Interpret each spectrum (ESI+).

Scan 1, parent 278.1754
98.0602 (1, C5H8NO+), 100.0758 (1, C5H10NO+), 126.0549 (1, C6H8NO2+), 158.0814 (21, C7H12NO3+), 160.1120 (1, C11H14N+), 163.0864 (1), 204.0862 (1), 204.1020 (1, C12H14NO2+), 204.1380 (1, C13H18NO+), 216.1385 (1, C14H18NO+), 218.1182 (1, C13H16NO2+), 225.1122 (1), 232.0964 (2), 232.1334 (2, C14H18NO2+), 234.1482 (2, C14H20NO2+), 243.0883 (1), 246.1131 (2), 260.0930 (2), 260.1290 (5), 260.1652 (3, C16H22NO2+), 261.1251 (1), 278.1753 (100, C16H24NO3+ (precursor))
Interpretation: The ion is C16H24NO3+. Confidence 0.97. Elutes at 43 s.

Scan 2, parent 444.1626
84.0445 (10, C4H6NO+), 136.0758 (16, C8H10NO+), 152.0568 (70, C5H6N5O+), 165.0547 (17, C9H9O3+), 182.0809 (8, C9H12NO3+), 202.0863 (45, C12H12NO2+), 218.0673 (19, C9H8N5O2+), 246.0621 (14, C10H8N5O3+), 247.1101 (9), 248.0919 (14, C13H14NO4+), 263.0889 (100, C10H11N6O3+), 327.1230 (7), 345.0971 (13, C17H11N7O2+•), 363.1079 (17, C17H13N7O3+•), 373.0886 (9, C15H13N6O6+), 373.1324 (7), 381.1186 (8), 391.0990 (20), 391.1413 (9), 409.1119 (27), 426.1523 (26, C19H20N7O5+), 427.1256 (12)
Interpretation: C19H22N7O6+; most likely C19H21N7O6 as [M+H]+. No structure assigned. Likely class: Carboxylic acids and derivatives. Confidence 0.93. Elutes at 138 s.

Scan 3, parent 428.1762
81.0337 (10, C5H5O+), 85.0286 (5, C4H5O2+), 97.0285 (5, C5H5O2+), 99.0443 (4), 109.0285 (53, C6H5O2+), 127.0391 (100, C6H7O3+), 139.0392 (3), 169.0497 (16, C8H9O4+), 187.0603 (4, C8H11O5+), 229.0707 (31, C10H13O6+), 289.0914 (10), 329.1021 (4), 347.1133 (5), 375.1082 (5), 393.1180 (9), 411.1327 (5)
Interpretation: C16H30NO12+; most likely C16H26O12 as [M+NH4]+. No structure assigned. Confidence 1.00. Elutes at 141 s.
Ranked candidates for C16H26O12 [M+NH4]+: CC(=O)OCC1OC(OCC(O)C(O)CO)C(OC(C)=O)C(OC(C)=O)C1O, p=0.10; CC(=O)OCC1OC(OCC(O)C(O)CO)C(O)C(OC(C)=O)C1OC(C)=O (in silico), p=0.05; something else, p=0.85

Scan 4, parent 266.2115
98.0965 (7, C6H12N+), 113.0598 (3, C6H9O2+), 137.1200 (4), 152.1435 (7, C10H18N+), 154.1227 (55, C9H16NO+), 180.1384 (34, C11H18NO+), 198.1489 (27, C11H20NO2+), 204.1018 (3), 220.0972 (3), 230.1178 (2), 230.1902 (3, C16H24N+), 234.1123 (2), 248.0922 (10), 248.1285 (15), 248.2013 (8, C16H26NO+), 249.1244 (2), 266.2118 (100, C16H28NO2+ (precursor))
Interpretation: The ion is C16H28NO2+. Confidence 0.99. Elutes at 184 s.

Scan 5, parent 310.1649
175.0391 (5), 207.0654 (5, C11H11O4+ (piece *C(=O)C=Cc1cc(OC)c(O)c(OC)c1)), 248.1283 (3), 251.0915 (100, C13H15O5+ (piece *CCOC(=O)C=Cc1cc(OC)c(O)c(OC)c1)), 292.1183 (6), 293.1494 (6)
Interpretation: C16H24NO5, seen as [M]+; assigned to Sinapine, COc1cc(C=CC(=O)OCC[N+](C)(C)C)cc(OC)c1O. Likely class: Cinnamic acids and derivatives. Confidence 0.91. Elutes at 211 s.
Ranked candidates for C16H24NO5 [M]+: Sinapine, COc1cc(C=CC(=O)OCC[N+](C)(C)C)cc(OC)c1O, p=0.91; something else, p=0.09

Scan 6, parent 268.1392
89.0598 (8, C4H9O2+), 101.0598 (62, C5H9O2+), 113.0598 (6, C6H9O2+), 117.0547 (100, C5H9O3+), 133.0860 (9, C6H13O3+), 219.1229 (12)
Interpretation: C10H22NO7+; most likely C10H18O7 as [M+NH4]+. No structure assigned. Confidence 0.94. Elutes at 239 s.

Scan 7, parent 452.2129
81.0337 (21, C5H5O+), 95.0493 (17, C6H7O+), 109.0650 (17, C7H9O+), 111.0442 (30, C6H7O2+), 137.0598 (54, C8H9O2+), 149.0599 (26, C9H9O2+), 155.0704 (100, C8H11O3+), 167.0706 (33, C9H11O3+), 177.0549 (28, C10H9O3+), 195.0652 (38, C10H11O4+), 197.0808 (19, C10H13O4+), 209.0808 (23, C11H13O4+), 227.0908 (44, C11H15O5+), 245.1016 (23, C11H17O6+), 331.1184 (17), 349.1285 (24, C18H21O7+), 363.1450 (17, C19H23O7+), 371.1506 (17), 381.1566 (69), 399.1457 (18), 417.1608 (33), 435.1742 (29)
Interpretation: C19H34NO11+; most likely C19H30O11 as [M+NH4]+. No structure assigned. Confidence 0.97. Elutes at 246 s.

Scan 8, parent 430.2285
87.0442 (63, C4H7O2+), 89.0598 (15, C4H9O2+), 103.0391 (49, C4H7O3+), 103.0754 (8, C5H11O2+), 117.0547 (100, C5H9O3+), 133.0860 (10, C6H13O3+), 161.0809 (10, C7H13O4+), 289.1073 (6), 303.1230 (8), 331.1173 (9), 331.1544 (7), 335.1125 (6), 349.1281 (13), 349.1655 (5), 359.1117 (5), 359.1494 (8), 367.1384 (7), 377.1225 (15), 377.1609 (11), 395.1335 (19), 395.1718 (8), 413.1408 (6)
Interpretation: C17H36NO11+; most likely C17H32O11 as [M+NH4]+. No structure assigned. Likely class: Carboxylic acids and derivatives. Confidence 0.98. Elutes at 262 s.
Ranked candidates for C17H32O11 [M+NH4]+: COC(=O)COCCOCCOCCOCCOCCOCCOCC(=O)O, p=0.44; something else, p=0.56

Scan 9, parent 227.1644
85.0650 (19, C5H9O+), 93.0700 (22, C7H9+), 95.0856 (17, C7H11+), 99.0442 (34, C5H7O2+), 99.0805 (21), 107.0856 (25, C8H11+), 109.1013 (100, C8H13+), 121.1013 (25, C9H13+), 123.0805 (66, C8H11O+), 125.0962 (55), 127.0755 (15, C7H11O2+), 127.1119 (33, C8H15O+), 133.1013 (32, C10H13+), 135.0806 (17), 149.0963 (17, C10H13O+), 149.1327 (20, C11H17+), 151.1120 (80, C10H15O+), 153.0912 (16, C9H13O2+), 167.0704 (20), 173.1326 (26, C13H17+), 191.1432 (35, C13H19O+), 209.1538 (73, C13H21O2+)
Interpretation: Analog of 7-methylidene-10-oxo-4-propan-2-ylundec-5-enoic acid (C=C(C=CC(CCC(=O)O)C(C)C)CCC(C)=O); mass difference -26.0157, -C2H2. That gives C13H22O3 ([M+H]+). The scaffold is a hypothesis. Elutes at 287 s.

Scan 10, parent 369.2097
81.0701 (6, C6H9+), 91.0543 (9, C7H7+), 93.0699 (8, C7H9+), 95.0856 (5, C7H11+), 105.0699 (18, C8H9+), 107.0856 (13, C8H11+), 109.0648 (5, C7H9O+), 111.0806 (5, C7H11O+), 117.0698 (9, C9H9+), 119.0856 (22, C9H11+), 121.1012 (15, C9H13+), 131.0856 (64, C10H11+), 133.1012 (16, C10H13+), 135.0805 (8, C9H11O+), 143.0856 (10, C11H11+), 145.1013 (35, C11H13+), 147.1169 (33, C11H15+), 149.1326 (8, C11H17+), 158.1092 (26, C12H14+•), 173.1326 (100, C13H17+), 191.1431 (17, C13H19O+), 369.2092 (18, C20H33O4S+ (precursor))
Interpretation: The ion is best explained as C20H33O4S+. Elutes at 312 s.

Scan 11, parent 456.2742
258.1854 (16, C17H24NO+), 274.1802 (9, C17H24NO2+), 315.1211 (3), 329.1372 (4), 343.1158 (3), 343.1532 (4, C20H23O5+), 357.1316 (3), 357.1693 (5, C21H25O5+), 361.1266 (3), 375.1425 (5), 375.1806 (5), 385.1639 (4), 393.1506 (4), 402.2433 (5, C27H32NO2+), 403.1359 (5), 403.1752 (8), 420.2533 (10, C27H34NO3+), 421.1479 (9), 421.1883 (7), 438.2642 (49, C27H36NO4+), 439.1511 (4), 456.2748 (100, C27H38NO5+ (precursor))
Interpretation: The ion is C27H38NO5+. Confidence 0.91. Elutes at 331 s.

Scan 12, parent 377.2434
83.0605 (6, C4H7N2+), 85.0649 (2), 93.0699 (2, C7H9+), 95.0855 (2, C7H11+), 97.0761 (2), 105.0700 (3, C8H9+), 107.0856 (2, C8H11+), 109.0761 (6, C6H9N2+), 119.0856 (2), 123.0916 (4, C7H11N2+), 132.0808 (3, C9H10N+), 137.0599 (2), 145.1013 (2, C11H13+), 147.0915 (5, C9H11N2+), 149.1074 (5, C9H13N2+), 175.1234 (7, C11H15N2+), 327.2069 (17, C20H27N2O2+), 341.2224 (3, C21H29N2O2+), 345.2169 (4, C20H29N2O3+), 359.1927 (2), 359.2331 (53, C21H31N2O3+), 377.2439 (100, C21H33N2O4+ (precursor))
Interpretation: C21H33N2O4+; most likely C21H32N2O4 as [M+H]+. No structure assigned. Confidence 0.84. Elutes at 358 s.

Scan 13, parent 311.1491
83.0493 (12, C5H7O+), 97.0649 (12, C6H9O+), 109.0649 (7, C7H9O+), 125.0598 (8), 137.0599 (8, C8H9O2+), 145.1012 (6, C11H13+), 159.1169 (8, C12H15+), 169.1010 (7), 173.0962 (12, C12H13O+), 177.1276 (6, C12H17O+), 187.1119 (21, C13H15O+), 191.1067 (17, C12H15O2+), 205.1225 (44, C13H17O2+), 215.1070 (20, C14H15O2+), 233.1174 (86, C14H17O3+), 247.1331 (11, C15H19O3+), 251.1274 (10), 261.1120 (11, C15H17O4+), 265.1436 (100, C15H21O4+), 279.1202 (7), 293.1375 (9), 311.1479 (29, C16H23O6+ (precursor))
Interpretation: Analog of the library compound (COC(=O)C1=CC(O)C23OOC1CC2(C)CCC3C(C)C); mass difference +13.9793, +O -H2. Formula C16H22O6, [M+H]+. Treat the relationship as a lead only. Elutes at 385 s.

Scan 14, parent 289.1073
189.0548 (3), 217.0499 (100, C12H9O4+), 257.1290 (4), 289.1080 (15, C16H17O5+ (precursor))
Interpretation: The ion is C16H17O5+. Confidence 1.00. Elutes at 391 s.

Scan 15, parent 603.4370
81.0700 (1), 93.0698 (1, C7H9+), 95.0492 (1), 96.0808 (2, C6H10N+), 107.0857 (2, C8H11+), 109.0651 (1), 119.0856 (2, C9H11+), 131.0858 (1, C10H11+), 133.1013 (2, C10H13+), 140.1071 (3, C8H14NO+), 143.0858 (1), 145.1010 (1), 153.1148 (2), 215.1273 (2, C11H19O4+), 246.2219 (14, C17H28N+), 264.2325 (22, C17H30NO+), 357.1811 (5), 508.3788 (3, C33H50NO3+), 526.3898 (2, C33H52NO4+), 567.4164 (9, C35H55N2O4+), 585.4268 (33, C35H57N2O5+), 603.4377 (100, C35H59N2O6+ (precursor))
Interpretation: The ion is C35H59N2O6+. Confidence 0.98. Elutes at 396 s.

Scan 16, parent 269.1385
117.0699 (24, C9H9+), 119.0856 (14, C9H11+), 121.1013 (9, C9H13+), 131.0856 (40, C10H11+), 133.1013 (12, C10H13+), 135.0805 (10, C9H11O+), 145.1013 (7, C11H13+), 149.0963 (16, C10H13O+), 159.0807 (44, C11H11O+), 161.0963 (18), 163.0755 (20, C10H11O2+), 163.1119 (8, C11H15O+), 173.0963 (7, C12H13O+), 177.0912 (60, C11H13O2+), 187.0756 (11, C12H11O2+), 191.1068 (100, C12H15O2+), 193.1226 (7, C12H17O2+), 195.1017 (10, C11H15O3+), 205.0862 (32, C12H13O3+), 209.1172 (22), 219.1019 (20, C13H15O3+), 237.1123 (42, C13H17O4+)
Interpretation: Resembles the [M+H]+ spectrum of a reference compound (COC(=O)C1=CC(O)C23OOC1CC2(C)CCC3C(C)C, m/z 297.1697); the precursor differs by -C2H4. Formula C14H20O5, [M+H]+. The scaffold is a hypothesis. Elutes at 402 s.

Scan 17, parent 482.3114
110.0965 (5, C7H12N+), 140.1071 (3), 186.1127 (100, C9H16NO3+), 230.1393 (4, C11H20NO4+), 252.1601 (4), 429.1866 (4), 446.2925 (3), 447.2052 (6), 464.3014 (19, C26H42NO6+), 482.3123 (35, C26H44NO7+ (precursor))
Interpretation: The ion is C26H44NO7+. Confidence 0.99. Elutes at 405 s.

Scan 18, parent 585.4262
96.0808 (2, C6H10N+), 246.2218 (41, C17H28N+), 264.2321 (2), 567.4161 (25, C35H55N2O4+), 585.4266 (100, C35H57N2O5+ (precursor))
Interpretation: The ion is C35H57N2O5+. Confidence 0.99. Elutes at 421 s.

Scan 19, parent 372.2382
91.0542 (41, C7H7+), 119.0856 (41, C9H11+), 131.0857 (38, C10H11+), 133.1012 (40, C10H13+), 147.0805 (38, C10H11O+), 147.1168 (37, C11H15+), 157.1013 (51, C12H13+), 161.0962 (39, C11H13O+), 175.1118 (46, C12H15O+), 227.1431 (37, C16H19O+), 245.1541 (38, C16H21O2+), 259.1330 (40, C16H19O3+), 267.1594 (100, C15H23O4+), 277.1436 (46, C16H21O4+), 291.1590 (43, C17H23O4+), 305.1383 (51), 319.1540 (47), 319.1905 (63, C19H27O4+), 323.1489 (56), 337.1641 (94), 337.2015 (77, C19H29O5+), 355.1752 (48)
Interpretation: The ion is C19H34NO6+. Confidence 0.98. Elutes at 426 s.

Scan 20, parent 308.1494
94.0652 (23, C6H8N+), 95.0493 (4, C6H7O+), 108.0809 (5), 122.0601 (100, C7H8NO+), 136.0758 (20, C8H10NO+), 162.0914 (4, C10H12NO+), 163.0994 (4), 164.0707 (28, C9H10NO2+), 164.1069 (5, C10H14NO+), 174.0912 (5), 188.1065 (4, C12H14NO+), 190.0863 (12), 192.1020 (63, C11H14NO2+), 202.1225 (5, C13H16NO+), 206.1176 (4, C12H16NO2+), 216.1021 (8, C13H14NO2+), 230.1176 (12, C14H16NO2+), 248.1283 (38, C14H18NO3+), 258.1127 (7, C15H16NO3+), 273.1492 (4), 291.1598 (5), 308.1521 (16, C16H22NO5+ (precursor))
Interpretation: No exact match. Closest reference: a known compound, COC(Cc1ccc(NC(C)=O)cc1)C(=O)O ([M+H]+ 238.1074), shifted by +70.0419 (+C4H6O). Formula C16H21NO5, [M+H]+. The scaffold is a hypothesis. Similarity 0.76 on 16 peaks. Elutes at 434 s.

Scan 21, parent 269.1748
131.0856 (7, C10H11+), 145.1012 (9, C11H13+), 173.1326 (42, C13H17+), 177.1274 (14, C12H17O+), 191.1431 (15, C13H19O+), 219.1381 (100, C14H19O2+), 251.1643 (15, C15H23O3+)
Interpretation: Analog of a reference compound (CC(C(=O)O)=C1CCC2(C)CCC(=O)C(C)C2C1=O); mass difference +4.0313, +H4. So [M+H]+ of C15H24O4. The formula is firmer than the structure. Elutes at 437 s.

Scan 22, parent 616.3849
81.0704 (7, C6H9+), 93.0700 (9, C7H9+), 95.0491 (8, C6H7O+), 95.0858 (7, C7H11+), 96.0443 (22, C5H6NO+), 97.0651 (6, C6H9O+), 104.1071 (21, C5H14NO+), 105.0701 (9, C8H9+), 107.0857 (10, C8H11+), 109.0650 (8, C7H9O+), 119.0855 (10, C9H11+), 121.1012 (7, C9H13+), 131.0856 (9, C10H11+), 133.1009 (10, C10H13+), 135.0810 (6, C9H11O+), 145.1010 (8, C11H13+), 157.1019 (7, C12H13+), 161.0965 (8, C11H13O+), 172.0605 (22, C7H10NO4+), 184.0733 (14, C9H12O4+•), 598.3748 (100, C35H52NO7+), 616.3872 (59, C35H54NO8+ (precursor))
Interpretation: The ion is C35H54NO8+. Confidence 0.98. Elutes at 444 s.

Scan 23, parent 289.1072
116.0707 (15), 213.1275 (5), 217.0499 (100, C12H9O4+), 231.1383 (4), 271.1696 (4), 289.1089 (17, C16H17O5+ (precursor))
Interpretation: The ion is C16H17O5+. Confidence 1.00. Elutes at 452 s.

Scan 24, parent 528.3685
81.0701 (1, C6H9+), 93.0700 (1, C7H9+), 95.0492 (1, C6H7O+), 95.0858 (1, C7H11+), 104.1072 (1, C5H14NO+), 105.0700 (2, C8H9+), 107.0856 (1, C8H11+), 109.0651 (1, C7H9O+), 119.0856 (1, C9H11+), 121.1013 (1, C9H13+), 122.0966 (5, C8H12N+), 123.0806 (1, C8H11O+), 131.0854 (1, C10H11+), 145.1011 (1, C11H13+), 161.0964 (1, C11H13O+), 165.0911 (1, C10H13O2+), 182.1541 (23, C11H20NO+), 184.0736 (1), 290.2118 (8, C18H28NO2+), 492.3471 (3, C32H46NO3+), 510.3577 (12, C32H48NO4+), 528.3690 (100, C32H50NO5+ (precursor))
Interpretation: The ion is C32H50NO5+. Confidence 0.98. Elutes at 453 s.

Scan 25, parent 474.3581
81.0701 (9, C6H9+), 93.0701 (6, C7H9+), 95.0493 (6, C6H7O+), 95.0856 (11, C7H11+), 105.0703 (5, C8H9+), 107.0857 (9, C8H11+), 109.0649 (6, C7H9O+), 109.1013 (9, C8H13+), 119.0858 (7, C9H11+), 121.1013 (5, C9H13+), 123.0806 (7, C8H11O+), 124.1123 (11, C8H14N+), 133.1014 (6, C10H13+), 135.0806 (5, C9H11O+), 142.1228 (25, C8H16NO+), 147.0802 (5, C10H11O+), 147.1168 (5, C11H15+), 159.1171 (5, C12H15+), 173.0957 (6, C12H13O+), 451.0526 (13), 456.3539 (7), 474.3600 (100, C29H48NO4+ (precursor))
Interpretation: The ion is C29H48NO4+. Confidence 1.00. Elutes at 463 s.

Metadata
Source given for the study: Ocean Environmental Samples
Acquired on: Q Exactive
Method: Q Exactive LC-MS
Project: 220420 PlumesBlooms EnvMetabOrbi
Accession: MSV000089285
